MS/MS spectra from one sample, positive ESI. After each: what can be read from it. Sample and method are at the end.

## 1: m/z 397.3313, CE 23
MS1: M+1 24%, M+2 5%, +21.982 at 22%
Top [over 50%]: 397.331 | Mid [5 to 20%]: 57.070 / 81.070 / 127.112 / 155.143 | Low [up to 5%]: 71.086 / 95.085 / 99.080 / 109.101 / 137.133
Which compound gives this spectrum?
Fragment formulas: 155.143 C10H19O+, 127.112 C8H15O+. Ion formula C24H45O4+; adduct and structure open. Likely class: Fatty Acyls. May be an in-source fragment. Confidence 0.99. Retention time: 13.0 min.

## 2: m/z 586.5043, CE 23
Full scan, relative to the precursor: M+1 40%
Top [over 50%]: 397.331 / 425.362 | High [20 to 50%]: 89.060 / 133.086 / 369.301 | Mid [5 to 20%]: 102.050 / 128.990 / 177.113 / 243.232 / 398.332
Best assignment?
Main product ions: 425.362 C26H49O4+, 397.331 C24H45O4+. Best ion formula, uncertain: C34H68NO6+. Retention time: 13.4 min.

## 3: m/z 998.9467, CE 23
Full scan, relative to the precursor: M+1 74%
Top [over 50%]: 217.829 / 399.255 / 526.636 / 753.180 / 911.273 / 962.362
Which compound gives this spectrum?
No annotation. Retention time: 13.3 min.

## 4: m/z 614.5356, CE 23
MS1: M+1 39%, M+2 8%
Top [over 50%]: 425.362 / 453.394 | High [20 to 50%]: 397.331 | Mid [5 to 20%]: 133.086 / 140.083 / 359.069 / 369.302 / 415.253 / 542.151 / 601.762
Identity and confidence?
Peaks explained: 453.394 C28H53O4+, 425.362 C26H49O4+, 397.331 C24H45O4+. Ion C36H72NO6+, likely [M+NH4]+ of C36H68O6; structure open. Likely class: Glycerolipids. Confidence 0.97. Retention time: 13.0 min.

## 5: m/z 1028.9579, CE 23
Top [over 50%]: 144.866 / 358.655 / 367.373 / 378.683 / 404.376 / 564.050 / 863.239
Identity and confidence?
No confident match or formula. Retention time: 13.0 min.

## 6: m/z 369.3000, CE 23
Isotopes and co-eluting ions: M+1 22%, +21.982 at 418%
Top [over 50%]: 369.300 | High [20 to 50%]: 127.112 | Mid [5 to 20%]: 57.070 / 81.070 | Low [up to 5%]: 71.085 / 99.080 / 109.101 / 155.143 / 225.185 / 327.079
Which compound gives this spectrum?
Assigned ions: 127.112 C8H15O+, 57.070 C4H9+. Ion formula C22H41O4+; adduct and structure open. Likely class: Fatty Acyls. May be an in-source fragment. Confidence 1.00. Retention time: 13.4 min.

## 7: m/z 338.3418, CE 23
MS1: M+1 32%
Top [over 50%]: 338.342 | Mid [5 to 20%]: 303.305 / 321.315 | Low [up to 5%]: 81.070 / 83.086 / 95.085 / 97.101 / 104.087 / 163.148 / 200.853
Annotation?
Fragment formulas: 321.315 C22H41O+, 303.305 C22H39+, 97.101 C7H13+, 95.085 C7H11+. Ion formula C22H44NO+; adduct and structure open. Confidence 1.00. Retention time: 13.1 min.

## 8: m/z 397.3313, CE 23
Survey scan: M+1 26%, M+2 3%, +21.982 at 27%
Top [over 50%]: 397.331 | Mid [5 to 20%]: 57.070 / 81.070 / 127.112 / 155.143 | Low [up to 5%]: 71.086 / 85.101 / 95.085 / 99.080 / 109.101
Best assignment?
Fragment formulas: 155.143 C10H19O+, 127.112 C8H15O+, 81.070 C6H9+. Ion formula C24H45O4+; adduct and structure open. May be an in-source fragment. Confidence 0.99. Retention time: 13.2 min.

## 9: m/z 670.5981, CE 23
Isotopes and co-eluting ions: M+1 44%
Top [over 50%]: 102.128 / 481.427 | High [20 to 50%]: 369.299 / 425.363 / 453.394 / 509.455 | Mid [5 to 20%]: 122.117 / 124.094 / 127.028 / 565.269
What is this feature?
Peaks explained: 509.455 C32H61O4+, 453.394 C28H53O4+, 369.299 C22H41O4+. Ion formula C40H80NO6+; adduct and structure open. Confidence 0.99. Retention time: 13.4 min.

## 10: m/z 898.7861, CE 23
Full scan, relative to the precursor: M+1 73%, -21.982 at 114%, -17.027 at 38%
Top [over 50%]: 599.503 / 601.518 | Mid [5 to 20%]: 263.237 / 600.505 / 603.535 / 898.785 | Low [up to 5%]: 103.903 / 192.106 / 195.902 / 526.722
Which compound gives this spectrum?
Assigned ions: 603.535 C39H71O4+, 601.518 C39H69O4+, 599.503 C39H67O4+, 263.237 C18H31O+. Ion C57H104NO6+, likely [M+NH4]+ of C57H100O6; structure open. Confidence 0.96. Retention time: 13.2 min.

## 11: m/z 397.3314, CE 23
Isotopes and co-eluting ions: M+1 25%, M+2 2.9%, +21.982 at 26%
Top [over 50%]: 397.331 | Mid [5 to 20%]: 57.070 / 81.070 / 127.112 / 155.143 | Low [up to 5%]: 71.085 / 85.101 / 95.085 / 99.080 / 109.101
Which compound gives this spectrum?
Assigned ions: 155.143 C10H19O+, 127.112 C8H15O+, 109.101 C8H13+, 81.070 C6H9+, 71.085 C5H11+, 57.070 C4H9+. Ion formula C24H45O4+; adduct and structure open. Likely class: Fatty Acyls. May be an in-source fragment. Confidence 0.99. Retention time: 13.5 min.

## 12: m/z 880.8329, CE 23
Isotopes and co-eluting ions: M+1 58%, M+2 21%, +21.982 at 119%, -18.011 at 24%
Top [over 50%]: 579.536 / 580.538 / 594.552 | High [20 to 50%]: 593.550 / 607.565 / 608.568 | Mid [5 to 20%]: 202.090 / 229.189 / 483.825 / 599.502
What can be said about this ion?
Fragments: 607.565 C39H75O4+, 593.550 C38H73O4+, 579.536 C37H71O4+. Level 3: TG 52:0 | C55H106O6 | [M+NH4]+. Retention time: 13.1 min.

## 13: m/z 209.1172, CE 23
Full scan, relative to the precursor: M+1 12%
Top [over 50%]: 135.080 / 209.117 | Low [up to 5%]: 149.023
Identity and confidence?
Ion formula C12H17O3+; adduct and structure open. Confidence 0.99. Retention time: 13.2 min.

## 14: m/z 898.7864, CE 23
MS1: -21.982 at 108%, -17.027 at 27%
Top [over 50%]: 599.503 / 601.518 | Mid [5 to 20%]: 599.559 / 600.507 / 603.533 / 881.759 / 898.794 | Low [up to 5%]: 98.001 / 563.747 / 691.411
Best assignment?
Fragments: 881.759 C57H101O6+, 603.533 C39H71O4+, 601.518 C39H69O4+, 599.559 C37H75O5+, 599.503 C39H67O4+. Ion C57H104NO6+, likely [M+NH4]+ of C57H100O6; structure open. Likely class: Glycerolipids. Confidence 0.97. Retention time: 13.5 min.

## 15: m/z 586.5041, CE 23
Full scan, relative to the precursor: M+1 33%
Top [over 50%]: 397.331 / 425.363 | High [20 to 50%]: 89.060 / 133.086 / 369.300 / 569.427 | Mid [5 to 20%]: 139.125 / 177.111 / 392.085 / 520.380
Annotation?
Main product ions: 425.363 C26H49O4+, 397.331 C24H45O4+, 369.300 C22H41O4+. Best ion formula, uncertain: C34H68NO6+. Retention time: 13.2 min.

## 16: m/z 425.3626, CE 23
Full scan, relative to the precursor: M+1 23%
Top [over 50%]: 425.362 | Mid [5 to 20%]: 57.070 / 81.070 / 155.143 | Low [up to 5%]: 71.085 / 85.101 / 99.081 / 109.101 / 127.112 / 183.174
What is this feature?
Peaks explained: 155.143 C10H19O+, 81.070 C6H9+, 57.070 C4H9+. Ion formula C26H49O4+; adduct and structure open. May be an in-source fragment. Confidence 1.00. Retention time: 13.2 min.

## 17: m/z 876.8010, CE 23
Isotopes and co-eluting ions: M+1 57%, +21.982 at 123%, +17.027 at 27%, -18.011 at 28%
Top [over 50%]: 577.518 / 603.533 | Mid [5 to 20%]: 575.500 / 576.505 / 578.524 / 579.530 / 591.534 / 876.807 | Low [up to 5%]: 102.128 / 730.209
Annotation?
Main product ions: 603.533 C39H71O4+, 591.534 C38H71O4+, 577.518 C37H69O4+. Lipid: TG 52:2 (C55H102O6, [M+NH4]+). Sum composition; the individual chains are not resolved. Retention time: 13.1 min.

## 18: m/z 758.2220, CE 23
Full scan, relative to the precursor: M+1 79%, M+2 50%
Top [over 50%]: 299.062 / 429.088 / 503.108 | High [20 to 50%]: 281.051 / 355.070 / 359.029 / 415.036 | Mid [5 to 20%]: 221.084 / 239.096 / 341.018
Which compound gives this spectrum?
No confident match or formula. Retention time: 13.5 min.

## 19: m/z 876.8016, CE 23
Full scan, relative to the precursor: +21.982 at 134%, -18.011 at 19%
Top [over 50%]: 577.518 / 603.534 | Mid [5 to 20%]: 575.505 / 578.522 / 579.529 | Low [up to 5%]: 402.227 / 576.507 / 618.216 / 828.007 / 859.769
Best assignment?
Peaks explained: 603.534 C39H71O4+, 577.518 C37H69O4+, 575.505 C37H67O4+. Lipid: TG 52:2 (C55H102O6, [M+NH4]+). Retention time: 13.5 min.

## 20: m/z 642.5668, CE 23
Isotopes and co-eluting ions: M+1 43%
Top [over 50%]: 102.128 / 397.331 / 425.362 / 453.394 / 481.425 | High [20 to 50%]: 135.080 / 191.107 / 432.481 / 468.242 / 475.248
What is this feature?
Main product ions: 481.425 C30H57O4+, 453.394 C28H53O4+, 425.362 C26H49O4+. Ion formula C38H76NO6+; adduct and structure open. Likely class: Glycerolipids. Confidence 1.00. Retention time: 13.3 min.

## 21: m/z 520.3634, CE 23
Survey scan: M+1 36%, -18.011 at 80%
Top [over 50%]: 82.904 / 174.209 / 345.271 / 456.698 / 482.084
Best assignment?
Unknown. Retention time: 13.1 min.

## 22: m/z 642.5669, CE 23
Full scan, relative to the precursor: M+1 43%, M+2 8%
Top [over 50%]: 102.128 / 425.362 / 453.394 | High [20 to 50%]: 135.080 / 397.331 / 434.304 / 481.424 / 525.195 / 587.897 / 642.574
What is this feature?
Main product ions: 481.424 C30H57O4+, 453.394 C28H53O4+, 425.362 C26H49O4+, 397.331 C24H45O4+, 135.080 C9H11O+. Ion formula C38H76NO6+; adduct and structure open. Likely class: Glycerolipids. Confidence 1.00. Retention time: 13.5 min.

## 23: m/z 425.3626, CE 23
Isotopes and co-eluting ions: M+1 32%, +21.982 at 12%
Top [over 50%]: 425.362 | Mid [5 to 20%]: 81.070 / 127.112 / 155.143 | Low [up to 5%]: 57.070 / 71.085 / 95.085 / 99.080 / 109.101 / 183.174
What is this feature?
Fragment formulas: 155.143 C10H19O+, 127.112 C8H15O+, 81.070 C6H9+. Ion formula C26H49O4+; adduct and structure open. May be an in-source fragment. Confidence 1.00. Retention time: 13.4 min.

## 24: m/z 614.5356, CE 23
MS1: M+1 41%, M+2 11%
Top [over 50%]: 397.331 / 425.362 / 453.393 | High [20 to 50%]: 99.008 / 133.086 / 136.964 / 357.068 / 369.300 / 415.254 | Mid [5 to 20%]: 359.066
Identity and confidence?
Ion C36H72NO6+, likely [M+NH4]+ of C36H68O6; structure open. Likely class: Glycerolipids. Confidence 0.97. Retention time: 13.4 min.

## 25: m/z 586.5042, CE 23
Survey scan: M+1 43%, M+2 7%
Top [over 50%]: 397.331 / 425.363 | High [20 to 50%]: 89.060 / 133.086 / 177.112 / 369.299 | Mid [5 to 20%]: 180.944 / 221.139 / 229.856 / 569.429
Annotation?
Peaks explained: 425.363 C26H49O4+, 397.331 C24H45O4+, 369.299 C22H41O4+. Best ion formula, uncertain: C34H68NO6+. Retention time: 13.0 min.

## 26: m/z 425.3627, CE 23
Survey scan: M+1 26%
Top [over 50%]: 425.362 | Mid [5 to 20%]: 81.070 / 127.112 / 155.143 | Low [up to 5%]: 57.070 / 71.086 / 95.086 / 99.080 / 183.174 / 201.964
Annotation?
Assigned ions: 155.143 C10H19O+, 81.070 C6H9+. Ion formula C26H49O4+; adduct and structure open. May be an in-source fragment. Confidence 1.00. Retention time: 13.1 min.

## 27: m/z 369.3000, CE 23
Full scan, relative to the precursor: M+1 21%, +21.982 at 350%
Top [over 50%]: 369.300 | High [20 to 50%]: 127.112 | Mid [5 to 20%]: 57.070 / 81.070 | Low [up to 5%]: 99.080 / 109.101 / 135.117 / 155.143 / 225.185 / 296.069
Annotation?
Fragment formulas: 127.112 C8H15O+, 81.070 C6H9+, 57.070 C4H9+. Ion formula C22H41O4+; adduct and structure open. Likely class: Fatty Acyls. May be an in-source fragment. Confidence 1.00. Retention time: 13.5 min.

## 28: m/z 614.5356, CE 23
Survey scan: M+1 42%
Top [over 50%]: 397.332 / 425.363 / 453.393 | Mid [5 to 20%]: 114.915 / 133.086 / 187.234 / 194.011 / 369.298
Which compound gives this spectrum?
Peaks explained: 453.393 C28H53O4+, 425.363 C26H49O4+, 397.332 C24H45O4+. Ion C36H72NO6+, likely [M+NH4]+ of C36H68O6; structure open. Likely class: Glycerolipids. Confidence 0.98. Retention time: 13.5 min.

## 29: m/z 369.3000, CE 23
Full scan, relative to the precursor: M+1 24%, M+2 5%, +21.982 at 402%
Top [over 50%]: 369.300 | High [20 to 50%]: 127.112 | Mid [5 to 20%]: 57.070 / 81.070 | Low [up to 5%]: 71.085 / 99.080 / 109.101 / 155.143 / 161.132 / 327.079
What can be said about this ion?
Fragments: 127.112 C8H15O+, 109.101 C8H13+, 81.070 C6H9+, 57.070 C4H9+. Ion formula C22H41O4+; adduct and structure open. Likely class: Fatty Acyls. May be an in-source fragment. Confidence 1.00. Retention time: 13.0 min.

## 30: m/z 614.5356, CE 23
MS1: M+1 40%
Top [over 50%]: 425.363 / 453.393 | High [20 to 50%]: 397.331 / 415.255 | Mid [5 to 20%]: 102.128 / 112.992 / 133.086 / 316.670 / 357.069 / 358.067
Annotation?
Main product ions: 453.393 C28H53O4+, 425.363 C26H49O4+, 397.331 C24H45O4+. Ion C36H72NO6+, likely [M+NH4]+ of C36H68O6; structure open. Likely class: Glycerolipids. Confidence 0.97. Retention time: 13.2 min.

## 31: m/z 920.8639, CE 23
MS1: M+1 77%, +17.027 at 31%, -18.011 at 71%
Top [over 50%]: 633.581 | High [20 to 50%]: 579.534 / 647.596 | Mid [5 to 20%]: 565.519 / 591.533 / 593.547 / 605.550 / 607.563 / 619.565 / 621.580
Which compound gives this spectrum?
Fragment formulas: 647.596 C42H79O4+, 633.581 C41H77O4+, 579.534 C37H71O4+. Lipid: TG 55:1 (C58H110O6, [M+NH4]+). Sum composition; the individual chains are not resolved. Retention time: 13.3 min.

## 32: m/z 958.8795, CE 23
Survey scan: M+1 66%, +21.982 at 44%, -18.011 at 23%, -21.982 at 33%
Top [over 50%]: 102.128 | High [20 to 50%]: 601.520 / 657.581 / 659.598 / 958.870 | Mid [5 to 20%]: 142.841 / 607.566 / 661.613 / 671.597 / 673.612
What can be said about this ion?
Fragment formulas: 673.612 C44H81O4+, 671.597 C44H79O4+, 659.598 C43H79O4+, 657.581 C43H77O4+, 607.566 C39H75O4+, 601.520 C39H69O4+. Ion formula C61H116NO6+; adduct and structure open. Likely class: Glycerolipids. Confidence 0.98. Retention time: 13.4 min.

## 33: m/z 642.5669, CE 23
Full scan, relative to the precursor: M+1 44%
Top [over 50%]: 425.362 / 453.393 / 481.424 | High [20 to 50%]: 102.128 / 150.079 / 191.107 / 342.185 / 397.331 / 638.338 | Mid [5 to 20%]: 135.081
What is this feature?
Peaks explained: 481.424 C30H57O4+, 453.393 C28H53O4+, 425.362 C26H49O4+, 397.331 C24H45O4+, 191.107 C12H15O2+, 135.081 C9H11O+. Ion formula C38H76NO6+; adduct and structure open. Likely class: Glycerolipids. Confidence 1.00. Retention time: 13.1 min.

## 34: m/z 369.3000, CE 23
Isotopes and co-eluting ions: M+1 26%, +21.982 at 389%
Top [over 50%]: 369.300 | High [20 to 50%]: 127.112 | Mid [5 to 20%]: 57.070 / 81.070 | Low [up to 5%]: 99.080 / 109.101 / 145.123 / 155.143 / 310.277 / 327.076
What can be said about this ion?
Peaks explained: 127.112 C8H15O+, 81.070 C6H9+, 57.070 C4H9+. Ion formula C22H41O4+; adduct and structure open. May be an in-source fragment. Confidence 1.00. Retention time: 13.2 min.

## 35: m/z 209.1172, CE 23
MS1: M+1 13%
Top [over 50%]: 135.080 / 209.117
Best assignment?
Ion formula C12H17O3+; adduct and structure open. Confidence 0.96. Retention time: 13.0 min.

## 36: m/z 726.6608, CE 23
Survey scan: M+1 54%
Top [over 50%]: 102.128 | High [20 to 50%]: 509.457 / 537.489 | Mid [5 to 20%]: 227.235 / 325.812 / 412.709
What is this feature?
Peaks explained: 537.489 C34H65O4+, 509.457 C32H61O4+. Ion formula C44H88NO6+; adduct and structure open. Likely class: Glycerolipids. Confidence 0.99. Retention time: 13.3 min.

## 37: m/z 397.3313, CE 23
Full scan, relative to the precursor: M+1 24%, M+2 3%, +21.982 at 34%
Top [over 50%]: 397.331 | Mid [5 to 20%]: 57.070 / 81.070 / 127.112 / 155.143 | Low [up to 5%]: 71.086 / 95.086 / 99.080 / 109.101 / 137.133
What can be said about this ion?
Fragment formulas: 155.143 C10H19O+, 127.112 C8H15O+. Ion formula C24H45O4+; adduct and structure open. Likely class: Fatty Acyls. May be an in-source fragment. Confidence 0.99. Retention time: 13.3 min.

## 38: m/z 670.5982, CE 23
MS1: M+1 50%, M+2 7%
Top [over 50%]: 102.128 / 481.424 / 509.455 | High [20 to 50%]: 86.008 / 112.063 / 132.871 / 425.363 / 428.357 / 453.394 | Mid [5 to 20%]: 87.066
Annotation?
Fragments: 509.455 C32H61O4+, 481.424 C30H57O4+, 453.394 C28H53O4+, 425.363 C26H49O4+. Ion formula C40H80NO6+; adduct and structure open. Likely class: Glycerolipids. Confidence 0.99. Retention time: 13.0 min.

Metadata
Organism or sample type: Homo sapiens
Instrument: Thermo Orbitrap Exploris 240
Time: 72 hours post infection
Material: cultured fibroblast cells
Strain: HFF-hTERT fibroblasts
Treatment: HCMV infection (TB40/E-GFP)
Run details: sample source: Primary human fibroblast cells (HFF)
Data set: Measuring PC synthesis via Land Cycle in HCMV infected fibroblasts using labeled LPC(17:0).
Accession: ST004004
